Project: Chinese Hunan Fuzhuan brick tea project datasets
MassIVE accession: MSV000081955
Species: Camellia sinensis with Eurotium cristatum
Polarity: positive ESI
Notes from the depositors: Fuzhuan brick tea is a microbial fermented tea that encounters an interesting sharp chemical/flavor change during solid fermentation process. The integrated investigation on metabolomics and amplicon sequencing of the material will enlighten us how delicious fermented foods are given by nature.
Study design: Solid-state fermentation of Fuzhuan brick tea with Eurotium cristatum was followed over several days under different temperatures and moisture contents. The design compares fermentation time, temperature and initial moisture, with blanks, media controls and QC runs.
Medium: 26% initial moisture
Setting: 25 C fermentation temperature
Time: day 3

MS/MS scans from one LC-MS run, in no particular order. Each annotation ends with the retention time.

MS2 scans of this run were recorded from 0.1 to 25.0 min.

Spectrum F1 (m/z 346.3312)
54.911 2
57.070 3 C4H9+
70.065 10
88.076 10
102.091 5
179.908 3
346.332 100 precursor
Spectrum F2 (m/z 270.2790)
57.070 15 C4H9+
71.086 11 C5H11+
158.153 5 C9H20NO+
187.124 1
270.279 100 precursor
Spectrum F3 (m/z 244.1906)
55.055 66 C4H7+
57.070 19 C4H9+
67.055 18 C5H7+
69.070 52 C5H9+
81.070 39 C6H9+
83.086 52 C6H11+
90.977 23
95.086 25 C7H11+
97.101 28 C7H13+
107.086 25 C8H11+
107.967 65
121.101 20 C9H13+
163.148 71 C12H19+
181.159 100 C12H21O+
198.186 16 C12H24NO+
209.154 18 C13H21O2+
226.180 34 C13H24NO2+
244.190 50 precursor
Spectrum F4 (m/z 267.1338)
72.044 16 C3H6NO+
114.091 100 C6H12NO+
204.066 8 C11H10NO3+
249.123 9 C13H17N2O3+
267.134 22 precursor
Spectrum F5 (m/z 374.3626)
57.070 6 C4H9+
58.065 1 C3H8N+
70.065 13 C4H8N+
71.086 2 C5H11+
85.101 1 C6H13+
88.076 10 C4H10NO+
102.092 5 C5H12NO+
312.327 2 C20H42NO+
374.363 100 precursor

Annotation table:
F1 (346.3312): Ion formula C20H44NO3+; adduct and structure open. tR 1054 s.
F2 (270.2790): Likely formula C17H35NO ([M+H]+, ion C17H36NO+). tR 1230 s.
Structure candidates for C17H35NO [M+H]+, most likely first: 28% N,N-bis(2-ethylhexyl)formamide, CCCCC(CC)CN(C=O)CC(CC)CCCC; 6% N,N-dioctylformamide, CCCCCCCCN(C=O)CCCCCCCC; 4% N-octylnonanamide, CCCCCCCCNC(=O)CCCCCCCC; 62% none of these
F3 (244.1906): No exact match. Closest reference: Brassylic acid, O=C(O)CCCCCCCCCCCC(=O)O ([M+H]+ 245.1747), shifted by -0.9840 (+HN -O). That gives C13H25NO3 ([M+H]+). Likely change: O replaced by NH (such as acid to amide). The scaffold is a hypothesis. tR 1246 s.
F4 (267.1338): Likely formula C13H18N2O4 ([M+H]+, ion C13H19N2O4+). (p = 1.00). tR 364 s.
F5 (374.3626): Best ion formula, uncertain: C22H48NO3+. (p = 0.58). tR 1076 s.
